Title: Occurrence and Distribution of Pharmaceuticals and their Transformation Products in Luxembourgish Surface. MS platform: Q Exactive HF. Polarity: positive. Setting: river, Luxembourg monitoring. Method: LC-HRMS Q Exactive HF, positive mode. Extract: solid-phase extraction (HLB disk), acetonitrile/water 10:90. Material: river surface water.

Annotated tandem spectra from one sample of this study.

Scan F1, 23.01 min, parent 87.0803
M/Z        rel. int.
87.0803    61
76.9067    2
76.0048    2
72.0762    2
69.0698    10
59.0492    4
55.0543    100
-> Ion C5H11O+, likely [M+H]+ of C5H10O; structure open. Likely class: Organooxygen compounds. (p = 1.00).
Peak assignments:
  m/z 55.0543 C4H7+ loss of CH4O
  m/z 69.0698 C5H9+ loss of H2O
  m/z 87.0803 C5H11O+ (precursor)
Possible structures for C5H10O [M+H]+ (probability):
  Pentanal, CCCCC=O: 0.06
  2-Pentanone, CCCC(C)=O: 0.05
  Isovaleraldehyde, CC(C)CC=O: 0.05
  something else: 0.84

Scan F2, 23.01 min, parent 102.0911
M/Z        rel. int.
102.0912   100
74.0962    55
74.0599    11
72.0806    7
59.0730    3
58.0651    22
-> Composition C5H12NO+; not identified further. (p = 0.94).
Peak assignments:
  m/z 58.0651 C3H8N+ loss of C2H4O
  m/z 72.0806 C4H10N+ loss of CH2O
  m/z 74.0599 C3H8NO+ loss of C2H4
  m/z 74.0962 C4H12N+ loss of CO
  m/z 102.0912 C5H12NO+ (precursor)

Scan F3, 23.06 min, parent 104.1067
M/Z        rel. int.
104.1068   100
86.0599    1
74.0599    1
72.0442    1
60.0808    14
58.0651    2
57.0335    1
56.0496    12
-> C5H14NO, seen as [M]+; assigned to Choline, C[N+](C)(C)CCO. Likely class: Organonitrogen compounds. (p = 0.96).
Peak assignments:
  m/z 56.0496 C3H6N+ loss of C2H8O
  m/z 57.0335 C3H5O+ loss of C2H9N
  m/z 58.0651 C3H8N+ dimethyliminium
  m/z 60.0808 C3H10N+ protonated trimethylamine
  m/z 74.0599 C3H8NO+ loss of C2H6
  m/z 104.1068 C5H14NO+ (precursor)
Possible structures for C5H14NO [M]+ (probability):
  Choline, C[N+](C)(C)CCO: 0.96
  something else: 0.04

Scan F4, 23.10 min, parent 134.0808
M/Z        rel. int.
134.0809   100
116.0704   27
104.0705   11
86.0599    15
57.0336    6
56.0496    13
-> Ion C5H12NO3+, likely [M+H]+ of C5H11NO3; structure open. (p = 0.95).
Peak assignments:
  m/z 56.0496 C3H6N+ loss of C2H6O3
  m/z 57.0336 C3H5O+ loss of C2H7NO2
  m/z 86.0599 C4H8NO+ loss of CH4O2
  m/z 104.0705 C4H10NO2+ loss of CH2O
  m/z 116.0704 C5H10NO2+ loss of H2O
  m/z 134.0809 C5H12NO3+ (precursor)
Possible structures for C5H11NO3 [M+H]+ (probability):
  [4-(hydroxymethyl)-1,3-oxazolidin-4-yl]methanol, OCC1(CO)COCN1: 0.16
  6-amino-1,3-dioxepan-5-ol, NC1COCOCC1O: 0.05
  something else: 0.79

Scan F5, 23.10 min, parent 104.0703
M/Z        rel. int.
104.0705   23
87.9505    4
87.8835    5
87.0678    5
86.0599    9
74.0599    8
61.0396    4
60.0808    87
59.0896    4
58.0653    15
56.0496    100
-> Composition C4H10NO2+; not identified further. (p = 1.00).
Peak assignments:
  m/z 56.0496 C3H6N+ loss of CH4O2
  m/z 58.0653 C3H8N+ loss of CH2O2
  m/z 60.0808 C3H10N+ loss of CO2
  m/z 74.0599 C3H8NO+ loss of CH2O
  m/z 86.0599 C4H8NO+ loss of H2O
  m/z 104.0705 C4H10NO2+ (precursor)

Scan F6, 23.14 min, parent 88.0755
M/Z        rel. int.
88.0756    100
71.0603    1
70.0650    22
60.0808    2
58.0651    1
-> Ion C4H10NO+, likely [M+H]+ of C4H9NO; structure open. (p = 0.98).
Peak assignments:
  m/z 60.0808 C3H10N+ loss of CO
  m/z 70.0650 C4H8N+ loss of H2O
  m/z 88.0756 C4H10NO+ (precursor)
Possible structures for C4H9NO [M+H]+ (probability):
  Morpholine, C1COCCN1: 0.32
  2-(1-Aziridinyl)ethanol, OCCN1CC1: 0.09
  Dimethylacetamide, CC(=O)N(C)C: 0.04
  something else: 0.55

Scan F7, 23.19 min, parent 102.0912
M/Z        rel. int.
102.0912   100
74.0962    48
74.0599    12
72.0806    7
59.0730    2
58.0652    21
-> Composition C5H12NO+; not identified further. (p = 1.00).
Peak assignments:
  m/z 58.0652 C3H8N+ loss of C2H4O
  m/z 72.0806 C4H10N+ loss of CH2O
  m/z 74.0599 C3H8NO+ loss of C2H4
  m/z 74.0962 C4H12N+ loss of CO
  m/z 102.0912 C5H12NO+ (precursor)

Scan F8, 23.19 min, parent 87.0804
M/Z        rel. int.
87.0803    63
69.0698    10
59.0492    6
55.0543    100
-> Ion C5H11O+, likely [M+H]+ of C5H10O; structure open. Likely class: Organooxygen compounds. (p = 1.00).
Peak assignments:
  m/z 55.0543 C4H7+ loss of CH4O
  m/z 59.0492 C3H7O+ loss of C2H4
  m/z 69.0698 C5H9+ loss of H2O
  m/z 87.0803 C5H11O+ (precursor)
Possible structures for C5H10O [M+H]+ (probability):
  Pentanal, CCCCC=O: 0.06
  2-Pentanone, CCCC(C)=O: 0.05
  Isovaleraldehyde, CC(C)CC=O: 0.05
  something else: 0.84

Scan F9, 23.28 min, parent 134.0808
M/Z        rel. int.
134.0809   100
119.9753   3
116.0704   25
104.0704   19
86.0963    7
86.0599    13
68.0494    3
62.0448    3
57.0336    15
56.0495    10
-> Not annotated.

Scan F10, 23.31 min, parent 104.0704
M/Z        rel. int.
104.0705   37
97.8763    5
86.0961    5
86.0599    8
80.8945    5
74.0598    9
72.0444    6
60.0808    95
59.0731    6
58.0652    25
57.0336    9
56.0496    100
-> Composition C4H10NO2+; not identified further. (p = 1.00).
Peak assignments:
  m/z 56.0496 C3H6N+ loss of CH4O2
  m/z 57.0336 C3H5O+ loss of CH5NO
  m/z 58.0652 C3H8N+ loss of CH2O2
  m/z 60.0808 C3H10N+ loss of CO2
  m/z 72.0444 C3H6NO+ loss of CH4O
  m/z 74.0598 C3H8NO+ loss of CH2O
  m/z 86.0599 C4H8NO+ loss of H2O
  m/z 104.0705 C4H10NO2+ (precursor)

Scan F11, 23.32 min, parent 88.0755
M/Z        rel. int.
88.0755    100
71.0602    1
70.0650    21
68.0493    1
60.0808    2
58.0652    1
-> Composition C4H10NO+; not identified further. (p = 0.91).
Peak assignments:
  m/z 58.0652 C3H8N+ loss of CH2O
  m/z 60.0808 C3H10N+ loss of CO
  m/z 70.0650 C4H8N+ loss of H2O
  m/z 88.0755 C4H10NO+ (precursor)

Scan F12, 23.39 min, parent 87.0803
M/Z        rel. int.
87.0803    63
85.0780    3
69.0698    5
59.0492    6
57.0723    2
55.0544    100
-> Ion C5H11O+, likely [M+H]+ of C5H10O; structure open. Likely class: Organooxygen compounds. (p = 1.00).
Peak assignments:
  m/z 55.0544 C4H7+ loss of CH4O
  m/z 59.0492 C3H7O+ loss of C2H4
  m/z 69.0698 C5H9+ loss of H2O
Possible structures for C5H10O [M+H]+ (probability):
  Pentanal, CCCCC=O: 0.06
  2-Pentanone, CCCC(C)=O: 0.05
  Isovaleraldehyde, CC(C)CC=O: 0.05
  something else: 0.84

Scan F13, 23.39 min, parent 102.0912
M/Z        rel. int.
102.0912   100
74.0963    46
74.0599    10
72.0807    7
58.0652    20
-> Composition C5H12NO+; not identified further. (p = 0.94).
Peak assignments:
  m/z 58.0652 C3H8N+ loss of C2H4O
  m/z 72.0807 C4H10N+ loss of CH2O
  m/z 74.0599 C3H8NO+ loss of C2H4
  m/z 74.0963 C4H12N+ loss of CO
  m/z 102.0912 C5H12NO+ (precursor)

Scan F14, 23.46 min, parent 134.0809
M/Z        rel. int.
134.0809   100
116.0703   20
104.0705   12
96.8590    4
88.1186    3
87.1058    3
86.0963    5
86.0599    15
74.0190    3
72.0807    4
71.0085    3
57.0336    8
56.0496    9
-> Unassigned.

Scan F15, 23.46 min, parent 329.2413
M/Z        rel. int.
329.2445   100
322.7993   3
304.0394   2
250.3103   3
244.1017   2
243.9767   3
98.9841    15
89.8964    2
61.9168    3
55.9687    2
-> No annotation.

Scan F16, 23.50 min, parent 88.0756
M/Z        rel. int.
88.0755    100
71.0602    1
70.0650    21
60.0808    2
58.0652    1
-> Ion C4H10NO+, likely [M+H]+ of C4H9NO; structure open. (p = 0.98).
Peak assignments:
  m/z 58.0652 C3H8N+ loss of CH2O
  m/z 60.0808 C3H10N+ loss of CO
  m/z 70.0650 C4H8N+ loss of H2O
  m/z 88.0755 C4H10NO+ (precursor)
Possible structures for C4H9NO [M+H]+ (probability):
  Morpholine, C1COCCN1: 0.32
  2-(1-Aziridinyl)ethanol, OCCN1CC1: 0.09
  Dimethylacetamide, CC(=O)N(C)C: 0.04
  something else: 0.55

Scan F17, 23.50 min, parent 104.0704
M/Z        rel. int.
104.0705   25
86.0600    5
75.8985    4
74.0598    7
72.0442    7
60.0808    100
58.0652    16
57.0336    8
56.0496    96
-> Composition C4H10NO2+; not identified further. (p = 1.00).
Peak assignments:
  m/z 56.0496 C3H6N+ loss of CH4O2
  m/z 57.0336 C3H5O+ loss of CH5NO
  m/z 58.0652 C3H8N+ loss of CH2O2
  m/z 60.0808 C3H10N+ loss of CO2
  m/z 72.0442 C3H6NO+ loss of CH4O
  m/z 74.0598 C3H8NO+ loss of CH2O
  m/z 86.0600 C4H8NO+ loss of H2O
  m/z 104.0705 C4H10NO2+ (precursor)

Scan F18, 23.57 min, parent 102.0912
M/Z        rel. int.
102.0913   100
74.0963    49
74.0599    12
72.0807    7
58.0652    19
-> Composition C5H12NO+; not identified further. (p = 0.94).
Peak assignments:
  m/z 58.0652 C3H8N+ loss of C2H4O
  m/z 72.0807 C4H10N+ loss of CH2O
  m/z 74.0599 C3H8NO+ loss of C2H4
  m/z 74.0963 C4H12N+ loss of CO
  m/z 102.0913 C5H12NO+ (precursor)

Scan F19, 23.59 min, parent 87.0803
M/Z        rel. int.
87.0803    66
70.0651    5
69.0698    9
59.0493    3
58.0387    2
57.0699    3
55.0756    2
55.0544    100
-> Ion C5H11O+, likely [M+H]+ of C5H10O; structure open. (p = 1.00).
Peak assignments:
  m/z 55.0544 C4H7+ loss of CH4O
  m/z 69.0698 C5H9+ loss of H2O
  m/z 87.0803 C5H11O+ (precursor)
Possible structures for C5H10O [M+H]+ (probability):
  Pentanal, CCCCC=O: 0.06
  2-Pentanone, CCCC(C)=O: 0.05
  Isovaleraldehyde, CC(C)CC=O: 0.05
  something else: 0.84

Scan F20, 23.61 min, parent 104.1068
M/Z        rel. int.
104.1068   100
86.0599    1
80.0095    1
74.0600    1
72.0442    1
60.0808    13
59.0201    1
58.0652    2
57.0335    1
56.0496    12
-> C5H14NO, seen as [M]+; assigned to Choline, C[N+](C)(C)CCO. (p = 0.96).
Peak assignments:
  m/z 56.0496 C3H6N+ loss of C2H8O
  m/z 57.0335 C3H5O+ loss of C2H9N
  m/z 58.0652 C3H8N+ dimethyliminium
  m/z 60.0808 C3H10N+ protonated trimethylamine
  m/z 74.0600 C3H8NO+ loss of C2H6
  m/z 104.1068 C5H14NO+ (precursor)
Possible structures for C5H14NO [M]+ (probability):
  Choline, C[N+](C)(C)CCO: 0.96
  something else: 0.04

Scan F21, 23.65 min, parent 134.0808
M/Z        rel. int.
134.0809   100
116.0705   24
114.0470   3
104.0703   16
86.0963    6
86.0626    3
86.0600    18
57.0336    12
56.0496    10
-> Ion C5H12NO3+, likely [M+H]+ of C5H11NO3; structure open. (p = 0.93).
Peak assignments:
  m/z 56.0496 C3H6N+ loss of C2H6O3
  m/z 57.0336 C3H5O+ loss of C2H7NO2
  m/z 86.0600 C4H8NO+ loss of CH4O2
  m/z 104.0703 C4H10NO2+ loss of CH2O
  m/z 116.0705 C5H10NO2+ loss of H2O
  m/z 134.0809 C5H12NO3+ (precursor)
Possible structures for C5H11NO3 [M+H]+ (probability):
  [4-(hydroxymethyl)-1,3-oxazolidin-4-yl]methanol, OCC1(CO)COCN1: 0.16
  6-amino-1,3-dioxepan-5-ol, NC1COCOCC1O: 0.05
  something else: 0.79

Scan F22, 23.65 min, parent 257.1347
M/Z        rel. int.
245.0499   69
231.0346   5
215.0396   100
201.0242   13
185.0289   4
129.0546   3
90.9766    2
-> Unknown.

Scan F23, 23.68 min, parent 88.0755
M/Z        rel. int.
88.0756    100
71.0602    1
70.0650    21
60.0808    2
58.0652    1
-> Ion C4H10NO+, likely [M+H]+ of C4H9NO; structure open. (p = 0.98).
Peak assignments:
  m/z 60.0808 C3H10N+ loss of CO
  m/z 70.0650 C4H8N+ loss of H2O
  m/z 88.0756 C4H10NO+ (precursor)
Possible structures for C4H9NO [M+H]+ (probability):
  Morpholine, C1COCCN1: 0.32
  2-(1-Aziridinyl)ethanol, OCCN1CC1: 0.09
  Dimethylacetamide, CC(=O)N(C)C: 0.04
  something else: 0.55

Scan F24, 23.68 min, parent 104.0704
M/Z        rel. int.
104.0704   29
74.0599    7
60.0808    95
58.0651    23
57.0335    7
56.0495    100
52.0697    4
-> Composition C4H10NO2+; not identified further. (p = 1.00).
Peak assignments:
  m/z 56.0495 C3H6N+ loss of CH4O2
  m/z 57.0335 C3H5O+ loss of CH5NO
  m/z 58.0651 C3H8N+ loss of CH2O2
  m/z 60.0808 C3H10N+ loss of CO2
  m/z 74.0599 C3H8NO+ loss of CH2O
  m/z 104.0704 C4H10NO2+ (precursor)

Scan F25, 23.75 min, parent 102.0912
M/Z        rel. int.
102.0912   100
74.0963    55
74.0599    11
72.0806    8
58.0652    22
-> Composition C5H12NO+; not identified further. (p = 0.94).
Peak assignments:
  m/z 58.0652 C3H8N+ loss of C2H4O
  m/z 72.0806 C4H10N+ loss of CH2O
  m/z 74.0599 C3H8NO+ loss of C2H4
  m/z 74.0963 C4H12N+ loss of CO
  m/z 102.0912 C5H12NO+ (precursor)

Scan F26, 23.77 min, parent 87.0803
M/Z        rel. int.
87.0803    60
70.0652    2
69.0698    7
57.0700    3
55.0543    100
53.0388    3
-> Ion C5H11O+, likely [M+H]+ of C5H10O; structure open. (p = 1.00).
Peak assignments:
  m/z 55.0543 C4H7+ loss of CH4O
  m/z 69.0698 C5H9+ loss of H2O
  m/z 87.0803 C5H11O+ (precursor)
Possible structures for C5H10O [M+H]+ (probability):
  Pentanal, CCCCC=O: 0.06
  2-Pentanone, CCCC(C)=O: 0.05
  Isovaleraldehyde, CC(C)CC=O: 0.05
  something else: 0.84

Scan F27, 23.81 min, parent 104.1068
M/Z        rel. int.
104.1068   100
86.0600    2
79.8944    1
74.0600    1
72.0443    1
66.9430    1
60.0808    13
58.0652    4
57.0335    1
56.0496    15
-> C5H14NO, seen as [M]+; assigned to Choline, C[N+](C)(C)CCO. (p = 0.96).
Peak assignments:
  m/z 56.0496 C3H6N+ loss of C2H8O
  m/z 57.0335 C3H5O+ loss of C2H9N
  m/z 58.0652 C3H8N+ dimethyliminium
  m/z 60.0808 C3H10N+ protonated trimethylamine
  m/z 74.0600 C3H8NO+ loss of C2H6
  m/z 104.1068 C5H14NO+ (precursor)
Possible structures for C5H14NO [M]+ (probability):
  Choline, C[N+](C)(C)CCO: 0.96
  something else: 0.04

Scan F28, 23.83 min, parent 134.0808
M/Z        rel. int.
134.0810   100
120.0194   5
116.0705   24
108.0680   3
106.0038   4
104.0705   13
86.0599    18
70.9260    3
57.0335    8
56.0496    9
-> Ion C5H12NO3+, likely [M+H]+ of C5H11NO3; structure open. (p = 0.84).
Peak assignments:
  m/z 56.0496 C3H6N+ loss of C2H6O3
  m/z 57.0335 C3H5O+ loss of C2H7NO2
  m/z 86.0599 C4H8NO+ loss of CH4O2
  m/z 104.0705 C4H10NO2+ loss of CH2O
  m/z 116.0705 C5H10NO2+ loss of H2O
  m/z 134.0810 C5H12NO3+ (precursor)
Possible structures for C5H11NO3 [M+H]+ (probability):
  [4-(hydroxymethyl)-1,3-oxazolidin-4-yl]methanol, OCC1(CO)COCN1: 0.34
  N,N-bis(hydroxymethyl)propanamide, CCC(=O)N(CO)CO: 0.04
  2-(hydroxymethyl)-2-(methylideneamino)propane-1,3-diol, C=NC(CO)(CO)CO: 0.04
  6-amino-1,3-dioxepan-5-ol, NC1COCOCC1O: 0.03
  something else: 0.55

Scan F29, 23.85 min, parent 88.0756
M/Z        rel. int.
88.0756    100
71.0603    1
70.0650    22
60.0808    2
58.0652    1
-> Ion C4H10NO+, likely [M+H]+ of C4H9NO; structure open. (p = 0.98).
Peak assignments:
  m/z 60.0808 C3H10N+ loss of CO
  m/z 70.0650 C4H8N+ loss of H2O
  m/z 88.0756 C4H10NO+ (precursor)
Possible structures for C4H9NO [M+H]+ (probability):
  Morpholine, C1COCCN1: 0.32
  2-(1-Aziridinyl)ethanol, OCCN1CC1: 0.09
  Dimethylacetamide, CC(=O)N(C)C: 0.04
  something else: 0.55

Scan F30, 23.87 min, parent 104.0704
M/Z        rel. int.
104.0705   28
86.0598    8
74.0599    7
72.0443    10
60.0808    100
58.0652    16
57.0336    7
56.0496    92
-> Composition C4H10NO2+; not identified further. (p = 1.00).
Peak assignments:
  m/z 56.0496 C3H6N+ loss of CH4O2
  m/z 57.0336 C3H5O+ loss of CH5NO
  m/z 58.0652 C3H8N+ loss of CH2O2
  m/z 60.0808 C3H10N+ loss of CO2
  m/z 72.0443 C3H6NO+ loss of CH4O
  m/z 74.0599 C3H8NO+ loss of CH2O
  m/z 86.0598 C4H8NO+ loss of H2O
  m/z 104.0705 C4H10NO2+ (precursor)

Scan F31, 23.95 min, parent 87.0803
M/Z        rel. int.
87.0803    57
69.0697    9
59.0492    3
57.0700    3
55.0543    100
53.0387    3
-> Ion C5H11O+, likely [M+H]+ of C5H10O; structure open. (p = 1.00).
Peak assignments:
  m/z 55.0543 C4H7+ loss of CH4O
  m/z 69.0697 C5H9+ loss of H2O
  m/z 87.0803 C5H11O+ (precursor)
Possible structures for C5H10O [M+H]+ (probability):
  Pentanal, CCCCC=O: 0.06
  2-Pentanone, CCCC(C)=O: 0.05
  Isovaleraldehyde, CC(C)CC=O: 0.05
  something else: 0.84

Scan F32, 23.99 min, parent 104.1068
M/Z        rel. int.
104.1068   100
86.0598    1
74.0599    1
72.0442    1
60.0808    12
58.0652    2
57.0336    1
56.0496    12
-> C5H14NO, seen as [M]+; assigned to Choline, C[N+](C)(C)CCO. Likely class: Organonitrogen compounds. (p = 0.96).
Peak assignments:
  m/z 56.0496 C3H6N+ loss of C2H8O
  m/z 57.0336 C3H5O+ loss of C2H9N
  m/z 58.0652 C3H8N+ dimethyliminium
  m/z 60.0808 C3H10N+ protonated trimethylamine
  m/z 74.0599 C3H8NO+ loss of C2H6
  m/z 104.1068 C5H14NO+ (precursor)
Possible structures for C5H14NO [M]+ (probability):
  Choline, C[N+](C)(C)CCO: 0.96
  something else: 0.04

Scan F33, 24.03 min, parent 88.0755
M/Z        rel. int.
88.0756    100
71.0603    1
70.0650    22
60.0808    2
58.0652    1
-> Ion C4H10NO+, likely [M+H]+ of C4H9NO; structure open. (p = 0.98).
Peak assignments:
  m/z 60.0808 C3H10N+ loss of CO
  m/z 70.0650 C4H8N+ loss of H2O
  m/z 88.0756 C4H10NO+ (precursor)
Possible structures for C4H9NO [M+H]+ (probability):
  Morpholine, C1COCCN1: 0.32
  2-(1-Aziridinyl)ethanol, OCCN1CC1: 0.09
  Dimethylacetamide, CC(=O)N(C)C: 0.04
  something else: 0.55
